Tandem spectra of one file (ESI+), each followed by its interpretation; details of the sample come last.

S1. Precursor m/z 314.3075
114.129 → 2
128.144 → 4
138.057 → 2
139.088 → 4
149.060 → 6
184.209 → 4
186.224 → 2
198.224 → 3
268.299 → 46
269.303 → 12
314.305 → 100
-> Ion C19H40NO2+, likely [M+H]+ of C19H39NO2; structure open. Class: Carboxylic acids and derivatives. Elutes at 298 s.
Peaks: 128.144 C8H18N+ loss of C11H22O2 | 268.299 C18H38N+ loss of CH2O2 | 314.305 C19H40NO2+ precursor

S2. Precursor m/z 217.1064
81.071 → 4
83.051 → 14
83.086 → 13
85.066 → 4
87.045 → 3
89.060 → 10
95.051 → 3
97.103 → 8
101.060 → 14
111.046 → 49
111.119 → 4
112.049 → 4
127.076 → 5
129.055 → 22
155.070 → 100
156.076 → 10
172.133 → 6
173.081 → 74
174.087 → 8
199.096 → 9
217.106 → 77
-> Ion formula C10H17O5+; adduct and structure open. Elutes at 302 s.
Peaks: 81.071 C6H9+ loss of C4H8O5 | 83.051 C5H7O+ loss of C5H10O4 | 83.086 C6H11+ loss of C4H6O5 | 85.066 C5H9O+ loss of C5H8O4 | 89.060 C4H9O2+ loss of C6H8O3 | 97.103 C7H13+ loss of C3H4O5 | 101.060 C5H9O2+ loss of C5H8O3 | 111.046 C6H7O2+ loss of C4H10O3 | 127.076 C7H11O2+ loss of C3H6O3 | 129.055 C6H9O3+ loss of C4H8O2 | 155.070 C8H11O3+ loss of C2H6O2 | 173.081 C8H13O4+ loss of C2H4O | 199.096 C10H15O4+ loss of H2O | 217.106 C10H17O5+ precursor

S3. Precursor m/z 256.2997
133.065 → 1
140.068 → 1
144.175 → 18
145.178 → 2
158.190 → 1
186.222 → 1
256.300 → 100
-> Ion formula C17H38N+; adduct and structure open. Class: Organonitrogen compounds. Elutes at 302 s.
Peaks: 144.175 C9H22N+ loss of C8H16 | 158.190 C10H24N+ loss of C7H14 | 186.222 C12H28N+ loss of C5H10 | 256.300 C17H38N+ precursor

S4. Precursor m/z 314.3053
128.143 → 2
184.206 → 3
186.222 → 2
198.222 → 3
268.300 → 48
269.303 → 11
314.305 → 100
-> Ion C19H40NO2+, likely [M+H]+ of C19H39NO2; structure open. Class: Carboxylic acids and derivatives. Elutes at 304 s.
Peaks: 128.143 C8H18N+ loss of C11H22O2 | 184.206 C12H26N+ loss of C7H14O2 | 198.222 C13H28N+ loss of C6H12O2 | 268.300 C18H38N+ loss of CH2O2 | 314.305 C19H40NO2+ precursor

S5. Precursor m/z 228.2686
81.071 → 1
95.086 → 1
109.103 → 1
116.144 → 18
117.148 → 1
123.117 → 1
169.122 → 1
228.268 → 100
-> Ion formula C15H34N+; adduct and structure open. Class: Organonitrogen compounds. Elutes at 304 s.
Peaks: 116.144 C7H18N+ loss of C8H16 | 228.268 C15H34N+ precursor

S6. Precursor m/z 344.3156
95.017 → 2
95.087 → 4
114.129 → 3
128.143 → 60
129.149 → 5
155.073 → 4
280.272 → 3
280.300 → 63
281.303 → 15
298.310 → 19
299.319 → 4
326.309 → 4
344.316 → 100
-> Ion C20H42NO3+, likely [M+H]+ of C20H41NO3; structure open. Class: Carboxylic acids and derivatives. Elutes at 304 s.
Peaks: 95.087 C7H11+ | 128.143 C8H18N+ | 280.300 C19H38N+ loss of CH2O2 + H2O | 298.310 C19H40NO+ loss of CH2O2 | 326.309 C20H40NO2+ loss of H2O | 344.316 C20H42NO3+ precursor

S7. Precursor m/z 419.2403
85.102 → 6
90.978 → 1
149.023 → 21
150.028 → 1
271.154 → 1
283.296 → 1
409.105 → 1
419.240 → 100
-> No annotation. Elutes at 305 s.

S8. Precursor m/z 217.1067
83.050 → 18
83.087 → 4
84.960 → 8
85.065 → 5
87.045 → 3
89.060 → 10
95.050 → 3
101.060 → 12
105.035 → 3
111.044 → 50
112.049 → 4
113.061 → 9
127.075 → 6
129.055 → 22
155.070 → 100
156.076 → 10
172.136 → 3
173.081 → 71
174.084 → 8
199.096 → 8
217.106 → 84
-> Ion formula C10H17O5+; adduct and structure open. Elutes at 308 s.
Peaks: 83.050 C5H7O+ loss of C5H10O4 | 83.087 C6H11+ loss of C4H6O5 | 85.065 C5H9O+ loss of C5H8O4 | 89.060 C4H9O2+ loss of C6H8O3 | 101.060 C5H9O2+ loss of C5H8O3 | 111.044 C6H7O2+ loss of C4H10O3 | 113.061 C6H9O2+ loss of C4H8O3 | 127.075 C7H11O2+ loss of C3H6O3 | 129.055 C6H9O3+ loss of C4H8O2 | 155.070 C8H11O3+ loss of C2H6O2 | 173.081 C8H13O4+ loss of C2H4O | 199.096 C10H15O4+ loss of H2O | 217.106 C10H17O5+ precursor

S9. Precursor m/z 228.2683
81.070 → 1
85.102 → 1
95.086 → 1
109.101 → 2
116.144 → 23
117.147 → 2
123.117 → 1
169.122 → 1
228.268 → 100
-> Ion formula C15H34N+; adduct and structure open. Class: Organonitrogen compounds. Elutes at 309 s.
Peaks: 116.144 C7H18N+ loss of C8H16 | 228.268 C15H34N+ precursor

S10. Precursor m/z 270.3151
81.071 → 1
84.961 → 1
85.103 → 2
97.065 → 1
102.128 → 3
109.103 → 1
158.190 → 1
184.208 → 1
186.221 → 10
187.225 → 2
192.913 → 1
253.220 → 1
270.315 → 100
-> Ion formula C18H40N+; adduct and structure open. Class: Organonitrogen compounds. Elutes at 310 s.
Peaks: 85.103 C6H13+ loss of C12H27N | 102.128 C6H16N+ loss of C12H24 | 158.190 C10H24N+ loss of C8H16 | 184.208 C12H26N+ loss of C6H14 | 186.221 C12H28N+ loss of C6H12 | 270.315 C18H40N+ precursor

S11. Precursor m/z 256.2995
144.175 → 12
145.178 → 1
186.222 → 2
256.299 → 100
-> Ion formula C17H38N+; adduct and structure open. Class: Organonitrogen compounds. Elutes at 311 s.
Peaks: 144.175 C9H22N+ loss of C8H16 | 186.222 C12H28N+ loss of C5H10 | 256.299 C17H38N+ precursor

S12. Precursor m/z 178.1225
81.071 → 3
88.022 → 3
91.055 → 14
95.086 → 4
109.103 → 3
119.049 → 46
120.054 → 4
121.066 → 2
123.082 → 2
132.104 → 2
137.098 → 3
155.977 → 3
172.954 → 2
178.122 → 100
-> Ion formula C11H16NO+; adduct and structure open. Elutes at 312 s.
Peaks: 81.071 C6H9+ loss of C5H7NO | 91.055 C7H7+ loss of C4H9NO | 95.086 C7H11+ loss of C4H5NO | 109.103 C8H13+ loss of C3H3NO | 119.049 C8H7O+ loss of C3H9N | 121.066 C8H9O+ loss of C3H7N | 123.082 C8H11O+ loss of C3H5N | 137.098 C9H13O+ loss of C2H3N | 178.122 C11H16NO+ precursor

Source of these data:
Species: Homo sapiens
Instrument: Q Exactive
Study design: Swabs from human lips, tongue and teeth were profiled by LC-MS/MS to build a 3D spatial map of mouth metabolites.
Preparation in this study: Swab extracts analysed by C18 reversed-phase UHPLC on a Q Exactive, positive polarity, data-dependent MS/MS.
Method: C18 RP-UHPLC, Q Exactive, positive mode
Material: mouth swab
Study: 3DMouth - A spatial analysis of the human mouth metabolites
Keywords: Human, Swab, Mouth, Teeth
